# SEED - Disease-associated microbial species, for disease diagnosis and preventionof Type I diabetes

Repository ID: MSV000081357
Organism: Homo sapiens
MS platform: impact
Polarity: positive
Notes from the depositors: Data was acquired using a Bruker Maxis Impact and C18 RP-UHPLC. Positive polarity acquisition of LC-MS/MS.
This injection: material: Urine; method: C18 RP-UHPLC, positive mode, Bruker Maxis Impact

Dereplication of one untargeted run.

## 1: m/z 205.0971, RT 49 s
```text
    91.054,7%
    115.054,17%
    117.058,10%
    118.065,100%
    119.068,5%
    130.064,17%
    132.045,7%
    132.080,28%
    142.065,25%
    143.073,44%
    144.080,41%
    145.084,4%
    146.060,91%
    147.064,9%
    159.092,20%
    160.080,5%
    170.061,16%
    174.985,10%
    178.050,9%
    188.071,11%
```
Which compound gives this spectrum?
Tryptophan, C11H12N2O2, [M+H]+, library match (level 2). SMILES NC(Cc1c[nH]c2ccccc12)C(=O)O No standard was run, so an isomer is possible.

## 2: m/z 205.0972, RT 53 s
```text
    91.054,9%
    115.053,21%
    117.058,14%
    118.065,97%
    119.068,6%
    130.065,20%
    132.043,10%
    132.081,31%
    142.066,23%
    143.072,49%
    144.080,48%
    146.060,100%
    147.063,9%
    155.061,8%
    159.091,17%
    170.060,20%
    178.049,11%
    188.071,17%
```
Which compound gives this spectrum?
Level 2: Tryptophan | C11H12N2O2 | [M+H]+ | NC(Cc1c[nH]c2ccccc12)C(=O)O. Belongs to Organoheterocyclic compounds > Indoles and derivatives.

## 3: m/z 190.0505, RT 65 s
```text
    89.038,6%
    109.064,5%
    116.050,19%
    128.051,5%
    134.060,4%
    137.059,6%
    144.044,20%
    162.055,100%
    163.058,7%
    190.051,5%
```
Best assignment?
C10H7NO3, [M+H]+: Kynurenic acid or an isomer (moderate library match). O=C(O)c1cc(=O)c2ccccc2[nH]1 Ambiguous: 1-oxo-1,2-dihydroisoquinoline-3-carboxylic acid (O=C(O)c1cc2ccccc2c(=O)[nH]1) fits too.

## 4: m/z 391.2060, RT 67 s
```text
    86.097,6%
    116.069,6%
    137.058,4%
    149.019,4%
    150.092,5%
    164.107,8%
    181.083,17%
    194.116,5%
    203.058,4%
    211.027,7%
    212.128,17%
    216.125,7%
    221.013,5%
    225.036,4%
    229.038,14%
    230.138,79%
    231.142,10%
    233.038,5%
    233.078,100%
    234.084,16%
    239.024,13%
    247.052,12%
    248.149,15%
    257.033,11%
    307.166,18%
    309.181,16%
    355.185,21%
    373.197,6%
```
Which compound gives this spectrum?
Ion C17H31N2O8+, likely [M+H]+ of C17H30N2O8; structure open. Class: Carboxylic acids and derivatives. Estimated probability 0.93.
Chance of each structure for C17H30N2O8 [M+H]+: CC(C)CC(NCC(=O)C(O)C(O)C(O)CO)C(=O)N1CCCC1C(=O)O (in silico), p=0.16; not listed, p=0.84

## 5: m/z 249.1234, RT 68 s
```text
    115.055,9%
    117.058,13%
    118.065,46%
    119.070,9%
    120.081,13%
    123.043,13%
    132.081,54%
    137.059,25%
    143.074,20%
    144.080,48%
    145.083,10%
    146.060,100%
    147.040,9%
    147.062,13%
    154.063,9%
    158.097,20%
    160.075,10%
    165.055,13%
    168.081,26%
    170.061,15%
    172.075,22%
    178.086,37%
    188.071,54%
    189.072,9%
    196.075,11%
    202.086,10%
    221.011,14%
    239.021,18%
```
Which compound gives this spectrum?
The ion is C13H17N2O3+. Estimated probability 0.96.
Chance of each structure for C13H16N2O3 [M+H]+: CC(O)NC(Cc1c[nH]c2ccccc12)C(=O)O (in silico), p=0.08; O=C(O)C(Cc1c[nH]c2ccccc12)NCCO (in silico), p=0.04; 2-amino-3-[2-(2-hydroxyethyl)-1H-indol-3-yl]propanoic acid, NC(Cc1c(CCO)[nH]c2ccccc12)C(=O)O, p=0.04; not listed, p=0.84

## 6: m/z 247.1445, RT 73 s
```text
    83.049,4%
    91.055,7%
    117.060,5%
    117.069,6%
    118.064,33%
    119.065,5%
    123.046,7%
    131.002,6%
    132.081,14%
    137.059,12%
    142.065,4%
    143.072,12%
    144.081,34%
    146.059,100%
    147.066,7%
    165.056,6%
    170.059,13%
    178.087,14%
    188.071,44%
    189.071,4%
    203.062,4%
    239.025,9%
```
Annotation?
The ion is C14H19N2O2+. Class: Carboxylic acids and derivatives. Estimated probability 1.00.

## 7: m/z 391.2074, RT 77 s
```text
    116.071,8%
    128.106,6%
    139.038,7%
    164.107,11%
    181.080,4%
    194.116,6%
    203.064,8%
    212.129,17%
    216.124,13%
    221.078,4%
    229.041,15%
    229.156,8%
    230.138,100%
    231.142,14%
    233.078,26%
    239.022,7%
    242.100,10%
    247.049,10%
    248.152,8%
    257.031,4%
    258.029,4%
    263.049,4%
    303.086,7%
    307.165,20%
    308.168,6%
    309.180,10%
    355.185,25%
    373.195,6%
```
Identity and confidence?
Ion C17H31N2O8+, likely [M+H]+ of C17H30N2O8; structure open. Estimated probability 0.93.
Chance of each structure for C17H30N2O8 [M+H]+: CC(C)CC(NCC(=O)C(O)C(O)C(O)CO)C(=O)N1CCCC1C(=O)O (in silico), p=0.16; not listed, p=0.84

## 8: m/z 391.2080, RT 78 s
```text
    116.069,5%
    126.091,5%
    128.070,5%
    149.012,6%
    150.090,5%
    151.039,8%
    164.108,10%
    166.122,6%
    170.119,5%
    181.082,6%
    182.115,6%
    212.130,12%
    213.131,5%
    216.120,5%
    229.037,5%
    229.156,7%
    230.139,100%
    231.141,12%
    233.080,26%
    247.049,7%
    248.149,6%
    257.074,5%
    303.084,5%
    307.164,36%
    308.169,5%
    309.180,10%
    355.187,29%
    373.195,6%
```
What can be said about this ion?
Ion C17H31N2O8+, likely [M+H]+ of C17H30N2O8; structure open. Class: Carboxylic acids and derivatives. Estimated probability 0.94.
Chance of each structure for C17H30N2O8 [M+H]+: CC(C)CC(NCC(=O)C(O)C(O)C(O)CO)C(=O)N1CCCC1C(=O)O (in silico), p=0.16; not listed, p=0.84

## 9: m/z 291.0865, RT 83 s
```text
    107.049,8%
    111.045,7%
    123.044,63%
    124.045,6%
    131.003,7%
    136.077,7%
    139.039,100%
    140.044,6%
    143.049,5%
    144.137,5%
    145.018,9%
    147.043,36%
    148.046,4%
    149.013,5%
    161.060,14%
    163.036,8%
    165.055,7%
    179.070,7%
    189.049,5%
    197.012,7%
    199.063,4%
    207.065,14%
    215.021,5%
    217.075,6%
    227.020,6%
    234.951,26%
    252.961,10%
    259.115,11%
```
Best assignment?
Formula C15H14O6, ion [M+H]+. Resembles epicatechin (Oc1cc(O)c2c(c1)OC(c1ccc(O)c(O)c1)C(O)C2) but not peak for peak; possibly an isomer. Could also be 3`,4,4`,5,7-Pentahydroxyflavan (Oc1cc(O)c2c(c1)OC(c1ccc(O)c(O)c1)CC2O). Belongs to Phenylpropanoids and polyketides / Flavonoids.

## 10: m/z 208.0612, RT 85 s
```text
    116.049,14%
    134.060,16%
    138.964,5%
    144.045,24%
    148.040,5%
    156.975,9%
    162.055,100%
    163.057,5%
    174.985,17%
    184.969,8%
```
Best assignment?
Ion C10H10NO4+, likely [M+H]+ of C10H9NO4; structure open. Estimated probability 0.96.
Chance of each structure for C10H9NO4 [M+H]+: 2-(7-hydroxy-2-oxo-1,3-dihydroindol-3-yl)acetic acid, O=C(O)CC1C(=O)Nc2c(O)cccc21, p=0.14; 2-(6-hydroxy-2-oxo-1,3-dihydroindol-3-yl)acetic acid, O=C(O)CC1C(=O)Nc2cc(O)ccc21, p=0.05; 2-(5-hydroxy-2-oxo-1,3-dihydroindol-3-yl)acetic acid, O=C(O)CC1C(=O)Nc2ccc(O)cc21 (in silico), p=0.03; not listed, p=0.78

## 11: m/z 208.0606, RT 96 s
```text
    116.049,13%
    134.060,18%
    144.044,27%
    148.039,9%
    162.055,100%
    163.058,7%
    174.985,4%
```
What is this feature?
Ion C10H10NO4+, likely [M+H]+ of C10H9NO4; structure open. Class: Indoles and derivatives. Estimated probability 1.00.
Chance of each structure for C10H9NO4 [M+H]+: 2-(7-hydroxy-2-oxo-1,3-dihydroindol-3-yl)acetic acid, O=C(O)CC1C(=O)Nc2c(O)cccc21, p=0.14; 2-(6-hydroxy-2-oxo-1,3-dihydroindol-3-yl)acetic acid, O=C(O)CC1C(=O)Nc2cc(O)ccc21, p=0.05; 2-(5-hydroxy-2-oxo-1,3-dihydroindol-3-yl)acetic acid, O=C(O)CC1C(=O)Nc2ccc(O)cc21 (in silico), p=0.03; not listed, p=0.78

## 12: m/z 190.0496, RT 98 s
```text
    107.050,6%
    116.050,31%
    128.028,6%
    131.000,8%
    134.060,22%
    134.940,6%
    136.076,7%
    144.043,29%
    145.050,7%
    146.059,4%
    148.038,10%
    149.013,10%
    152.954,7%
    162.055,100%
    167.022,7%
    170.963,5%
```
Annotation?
The ion is C10H8NO3+. Estimated probability 1.00.

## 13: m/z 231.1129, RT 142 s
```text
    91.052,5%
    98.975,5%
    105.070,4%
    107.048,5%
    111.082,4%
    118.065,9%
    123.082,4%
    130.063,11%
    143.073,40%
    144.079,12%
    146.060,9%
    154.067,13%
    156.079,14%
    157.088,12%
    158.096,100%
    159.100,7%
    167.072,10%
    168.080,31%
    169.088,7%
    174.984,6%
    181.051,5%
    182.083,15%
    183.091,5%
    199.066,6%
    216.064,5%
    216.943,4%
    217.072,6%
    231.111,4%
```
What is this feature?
C13H14N2O2, [M+H]+: Tetrahydroharman-3-carboxylic acid or an isomer (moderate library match). CC1NC(C(=O)O)Cc2c1[nH]c1ccccc21. (Alkaloids and derivatives / Harmala alkaloids)

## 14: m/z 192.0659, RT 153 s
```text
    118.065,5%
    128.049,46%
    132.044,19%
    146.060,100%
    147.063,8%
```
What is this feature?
Neutral formula C10H9NO3 ([M+H]+); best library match (2-oxo-2,3-dihydro-1H-indol-3-yl)acetic acid, SMILES O=C(O)CC1C(=O)Nc2ccccc21. The isomer 2-oxo-1,2,3,4-tetrahydroquinoline-4-carboxylic acid (O=C1CC(C(=O)O)c2ccccc2N1) fits about as well.

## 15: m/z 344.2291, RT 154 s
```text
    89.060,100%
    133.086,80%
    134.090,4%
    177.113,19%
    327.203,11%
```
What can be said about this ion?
C14H30O8, [M+NH4]+: heptaethylene glycol or an isomer (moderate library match). OCCOCCOCCOCCOCCOCCOCCO. (Organooxygen compounds)

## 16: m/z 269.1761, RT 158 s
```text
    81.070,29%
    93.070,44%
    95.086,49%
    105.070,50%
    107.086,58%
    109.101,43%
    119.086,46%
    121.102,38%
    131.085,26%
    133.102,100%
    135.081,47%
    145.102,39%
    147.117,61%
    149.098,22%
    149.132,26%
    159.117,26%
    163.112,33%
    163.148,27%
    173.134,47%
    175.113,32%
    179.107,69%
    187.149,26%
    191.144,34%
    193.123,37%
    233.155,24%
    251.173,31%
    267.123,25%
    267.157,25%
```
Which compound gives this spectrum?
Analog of artemisinin (CC1CCC2C(C)C(=O)OC3OC4(C)CCC1C32OO4); mass difference -13.9793, +H2 -O. Ion C15H25O4+, neutral C15H24O4. Treat the relationship as a lead only.

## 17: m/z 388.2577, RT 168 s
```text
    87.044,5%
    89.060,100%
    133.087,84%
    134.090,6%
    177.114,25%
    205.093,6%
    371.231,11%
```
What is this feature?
[M+NH4]+ of C16H34O9: Octaethylene glycol, OCCOCCOCCOCCOCCOCCOCCOCCO. Estimated probability 0.93.
Chance of each structure for C16H34O9 [M+NH4]+: Octaethylene glycol, OCCOCCOCCOCCOCCOCCOCCOCCO, p=0.93; not listed, p=0.07

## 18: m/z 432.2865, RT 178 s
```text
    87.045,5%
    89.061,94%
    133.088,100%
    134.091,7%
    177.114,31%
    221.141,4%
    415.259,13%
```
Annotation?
The ion is C18H42NO10+. Class: Organooxygen compounds. Estimated probability 1.00.

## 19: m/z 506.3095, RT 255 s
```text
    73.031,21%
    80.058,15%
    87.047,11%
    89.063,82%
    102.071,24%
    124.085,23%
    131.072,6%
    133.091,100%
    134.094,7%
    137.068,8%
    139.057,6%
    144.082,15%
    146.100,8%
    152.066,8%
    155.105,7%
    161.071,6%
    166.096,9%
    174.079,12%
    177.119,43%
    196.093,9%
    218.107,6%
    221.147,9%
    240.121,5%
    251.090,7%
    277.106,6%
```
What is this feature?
Unknown.

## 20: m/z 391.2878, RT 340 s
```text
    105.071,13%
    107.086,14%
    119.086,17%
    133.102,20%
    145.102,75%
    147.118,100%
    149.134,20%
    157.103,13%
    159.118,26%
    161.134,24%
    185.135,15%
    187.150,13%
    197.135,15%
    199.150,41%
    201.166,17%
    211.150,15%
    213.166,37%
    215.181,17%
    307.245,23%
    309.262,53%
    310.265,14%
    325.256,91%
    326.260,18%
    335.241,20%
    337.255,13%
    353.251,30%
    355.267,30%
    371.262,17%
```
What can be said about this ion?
[M+H]+ of C24H38O4. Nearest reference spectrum 12-Ketolithocholic acid, CC(CCC(=O)O)C1CCC2C3CCC4CC(O)CCC4(C)C3CC(=O)C12C; the fit is partial, so an isomer is as likely.
